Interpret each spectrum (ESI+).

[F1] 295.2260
179.1428 100 C12H19O+
71.0854 54 C5H11+
93.0697 47 C7H9+
277.2156 46 C18H29O2+
135.1166 38 C10H15+
99.0803 35 C6H11O+
81.0698 33 C6H9+
67.0541 33 C5H7+
79.0541 32 C6H7+
95.0854 29 C7H11+
121.1010 27 C9H13+
107.0854 23 C8H11+
151.1116 16 C10H15O+
69.0698 14 C5H9+
105.0700 14 C8H9+
55.0544 13 C4H7+
119.0854 13 C9H11+
83.0489 12 C5H7O+
83.0853 11 C6H11+
149.1322 10 C11H17+
133.1010 10 C10H13+
161.1326 10 C12H17+
Best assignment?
[M+H]+ of FA 18:3;O, C18H30O3; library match, given at the level the spectrum supports. RT = 7.4 min

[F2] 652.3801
184.0731 100
86.0963 35 C5H12N+
124.9997 23 C2H6O4P+
652.3813 11 C31H59NO11P+ precursor
60.0809 8 C3H10N+
104.1068 5 C5H14NO+
71.0728 3
98.9839 2
Which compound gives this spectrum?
Tentative composition C31H59NO11P+. RT = 7.7 min

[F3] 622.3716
184.0731 100
86.0963 34 C5H12N+
124.9997 19 C2H6O4P+
622.3690 14 C30H57NO10P+ precursor
104.1068 8 C5H14NO+
60.0809 7 C3H10N+
71.0729 3
Annotation?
Ion formula C30H57NO10P+; adduct and structure open. (p = 0.97). RT = 7.7 min

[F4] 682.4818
184.0731 100
86.0962 32 C5H12N+
124.9997 20 C2H6O4P+
632.3907 9
60.0809 7 C3H10N+
59.0492 4
104.1068 3
71.0729 3
89.0596 2
98.9839 2
Which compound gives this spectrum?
Level 3: PC O-30:5 | C38H68NO7P | [M+H]+. RT = 7.8 min

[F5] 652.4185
184.0731 100
86.0963 32 C5H12N+
124.9997 20 C2H6O4P+
652.4167 10 C32H63NO10P+ precursor
60.0809 6 C3H10N+
104.1067 3
71.0729 3
98.9839 2
Identity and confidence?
Ion formula C32H63NO10P+; adduct and structure open. Likely class: Glycerophospholipids. (p = 0.99). RT = 7.9 min

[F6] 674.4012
184.0731 100
86.0963 39 C5H12N+
124.9997 24
674.4013 8 C32H62NNaO10P+ precursor
60.0809 7 C3H10N+
71.0729 4
104.1068 3
98.9839 3
478.3279 2
Which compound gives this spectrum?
Ion formula C32H62NNaO10P+; adduct and structure open. Another ion of the same compound would help confirm this. (p = 0.96). RT = 7.9 min

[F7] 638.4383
184.0732 100
86.0963 31 C5H12N+
124.9997 19 C2H6O4P+
638.4390 7 C32H65NO9P+ precursor
60.0809 7 C3H10N+
71.0729 3
104.1068 3
98.9841 3
What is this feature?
Ion formula C32H65NO9P+; adduct and structure open. (p = 0.98). RT = 8.0 min

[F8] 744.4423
184.0732 100
86.0963 34 C5H12N+
124.9998 19
744.4440 11 C36H68NNaO11P+ precursor
60.0809 6 C3H10N+
104.1068 3
71.0730 3
98.9841 2
Annotation?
Ion formula C36H68NNaO11P+; adduct and structure open. Another ion of the same compound would help confirm this. (p = 0.95). RT = 8.1 min

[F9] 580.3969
184.0731 100
86.0962 35 C5H12N+
124.9997 21 C2H6O4P+
580.3967 9 C29H59NO8P+ precursor
60.0809 7 C3H10N+
104.1068 3
71.0729 3
98.9839 2
What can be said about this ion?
Ion formula C29H59NO8P+; adduct and structure open. (p = 1.00). RT = 8.1 min

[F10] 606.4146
184.0732 100
86.0963 34 C5H12N+
124.9997 22 C2H6O4P+
606.4142 10 C31H61NO8P+ precursor
60.0809 7 C3H10N+
104.1070 5 C5H14NO+
71.0729 3
102.0910 2
322.0133 2
What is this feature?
Likely formula C31H60NO8P ([M+H]+, ion C31H61NO8P+). (p = 0.97). RT = 8.2 min

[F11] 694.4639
184.0731 100
86.0963 40 C5H12N+
124.9997 27 C2H6O4P+
694.4666 10 C35H69NO10P+ precursor
60.0809 8 C3H10N+
71.0729 4
98.9840 4
104.1067 3
Identity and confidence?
Lipid PC 27:1;O2 (C35H69NO10P, [M]+); chains and positions are not fixed. (p = 0.94). RT = 8.3 min

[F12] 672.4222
184.0731 100
86.0963 50 C5H12N+
124.9997 23 C2H6O4P+
672.4210 14 C35H63NO9P+ precursor
613.3457 13
60.0809 8 C3H10N+
489.3526 6
146.9812 5
71.0728 5
67.0542 5 C5H7+
98.9840 4
104.1071 3
109.1012 3
81.0697 2
What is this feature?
Ion formula C35H63NO9P+; adduct and structure open. (p = 0.96). RT = 8.4 min

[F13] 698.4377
184.0732 100
86.0963 36 C5H12N+
124.9997 23
698.4380 10 C35H66NNaO9P+ precursor
60.0809 7 C3H10N+
71.0729 4
104.1069 4
98.9841 3
Annotation?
Ion formula C35H66NNaO9P+; adduct and structure open. Another ion of the same compound would help confirm this. (p = 0.96). RT = 8.5 min

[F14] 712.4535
184.0732 100
86.0963 39 C5H12N+
124.9997 21 C2H6O4P+
712.4535 7 C38H67NO9P+ precursor
60.0809 7 C3H10N+
98.9840 4
71.0729 3
104.1069 3
89.0596 2
Which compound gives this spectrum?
Ion formula C38H67NO9P+; adduct and structure open. (p = 0.96). RT = 8.6 min

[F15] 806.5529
184.0731 100
86.0962 25 C5H12N+
124.9997 17 C2H6O4P+
806.5519 10 C42H81NO11P+ precursor
60.0809 5 C3H10N+
104.1068 3
71.0729 3
185.0766 2
98.9840 2
Best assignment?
Ion formula C42H81NO11P+; adduct and structure open. (p = 0.96). RT = 8.6 min

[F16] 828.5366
184.0731 100
86.0963 37 C5H12N+
124.9997 19
828.5348 8 C42H80NNaO11P+ precursor
60.0808 7 C3H10N+
104.1068 4
71.0728 3
769.4605 2
98.9841 2
What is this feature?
Ion formula C42H80NNaO11P+; adduct and structure open. Another ion of the same compound would help confirm this. (p = 0.91). RT = 8.6 min

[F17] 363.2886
363.2884 100 C23H39O3+ precursor
123.0803 41 C8H11O+
179.1429 33 C12H19O+
81.0698 11 C6H9+
69.0699 9 C5H9+
95.0852 8 C7H11+
109.0644 7
307.2261 6
55.0543 6 C4H7+
67.0542 6 C5H7+
79.0540 5 C6H7+
331.2622 5
135.0805 4 C9H11O+
107.0851 4 C8H11+
137.0962 4 C9H13O+
109.1010 4 C8H13+
93.0697 4 C7H9+
121.1010 4 C9H13+
105.0696 3 C8H9+
135.1165 3 C10H15+
83.0855 3 C6H11+
57.0701 3 C4H9+
Best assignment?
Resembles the [M+H]+ spectrum of FA 20:3 (m/z 307.2632); the precursor differs by +C3H4O. (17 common, 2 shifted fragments) Ion C23H39O3+, neutral C23H38O3. The scaffold is a hypothesis. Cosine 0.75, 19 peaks. RT = 8.7 min

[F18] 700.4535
184.0732 100
86.0963 32 C5H12N+
124.9998 20
700.4519 10 C35H68NNaO9P+ precursor
60.0809 7 C3H10N+
71.0729 3
98.9839 3
104.1068 3
89.0596 2
Which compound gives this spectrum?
Ion formula C35H68NNaO9P+; adduct and structure open. Likely class: Glycerophospholipids. Another ion of the same compound would help confirm this. (p = 0.95). RT = 8.7 min

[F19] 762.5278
184.0732 100
86.0963 46 C5H12N+
124.9998 28 C2H6O4P+
60.0809 9 C3H10N+
71.0729 5
104.1068 4 C5H14NO+
762.5193 4 C40H77NO10P+ precursor
98.9841 3
59.0492 3
Which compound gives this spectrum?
Likely formula C40H76NO10P ([M+H]+, ion C40H77NO10P+). (p = 0.95). RT = 8.7 min

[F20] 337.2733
207.1741 100 C14H23O+
305.2468 70 C20H33O2+
81.0699 46 C6H9+
93.0698 41 C7H9+
107.0857 33 C8H11+
95.0855 32 C7H11+
99.0806 31 C6H11O+
67.0543 30 C5H7+
79.0540 30 C6H7+
71.0855 25 C5H11+
69.0697 23 C5H9+
121.1012 19 C9H13+
135.1168 16 C10H15+
95.0491 16 C6H7O+
55.0545 13 C4H7+
109.1011 12 C8H13+
91.0540 11 C7H7+
189.0061 11
97.0648 10 C6H9O+
81.0335 10 C5H5O+
174.9894 9
83.0854 9 C6H11+
Which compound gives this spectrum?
Ion formula C21H37O3+; adduct and structure open. (p = 0.99). RT = 8.7 min

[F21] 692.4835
184.0734 100
89.0595 40
86.0963 32 C5H12N+
59.0493 25 C3H7O+
133.0858 13
124.9998 12 C2H6O4P+
692.4882 9 C36H71NO9P+ precursor
103.0751 8 C5H11O2+
571.6002 6
73.0283 5 C3H5O2+
678.6520 5
457.9582 5
87.0438 5 C4H7O2+
269.7053 4
Best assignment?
Ion formula C36H71NO9P+; adduct and structure open. Likely class: Glycerophospholipids. (p = 0.97). RT = 9.1 min

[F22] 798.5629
184.0732 100
86.0963 57 C5H12N+
124.9998 38 C2H6O4P+
60.0809 10 C3H10N+
71.0729 6
104.1070 5 C5H14NO+
98.9841 4 H4O4P+
798.5587 4 C44H81NO9P+ precursor
89.0596 3
59.0493 3
Which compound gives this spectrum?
Lipid PC 36:4;O (C44H80NO9P, [M+H]+); chains and positions are not fixed. (p = 0.93). RT = 9.4 min

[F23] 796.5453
184.0731 100
86.0963 78 C5H12N+
124.9993 23
146.9813 22 C2H5NaO4P+
737.4673 17
796.5419 12 C42H80NNaO9P+ precursor
613.4764 12
71.0729 10
67.0543 9 C5H7+
60.0809 9 C3H10N+
95.0855 6 C7H11+
57.0701 5 C4H9+
81.0700 5 C6H9+
223.2436 4
104.1072 4 C5H14NO+
69.0944 4
66.9804 3
What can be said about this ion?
Ion formula C42H80NNaO9P+; adduct and structure open. Another ion of the same compound would help confirm this. (p = 0.93). RT = 9.4 min

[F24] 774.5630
184.0731 100
86.0963 63 C5H12N+
124.9997 42 C2H6O4P+
60.0809 12 C3H10N+
98.9840 5 H4O4P+
71.0729 5
774.5635 5 C42H81NO9P+ precursor
104.1067 4 C5H14NO+
Annotation?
Ion formula C42H81NO9P+; adduct and structure open. (p = 0.95). RT = 9.8 min

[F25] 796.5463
184.0732 100
796.5356 16
86.0962 15 C5H12N+
737.4671 15
125.0001 12
613.4799 12
294.1093 7
146.0219 7
143.0477 6
50.9127 5
Annotation?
Ion formula C42H80NNaO9P+; adduct and structure open. Likely class: Glycerophospholipids. Another ion of the same compound would help confirm this. (p = 0.93). RT = 9.8 min

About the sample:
Source: Mus musculus
Acquired on: Q Exactive
Sample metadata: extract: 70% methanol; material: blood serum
Title: BAAT knockout mouse metabolome
Accession: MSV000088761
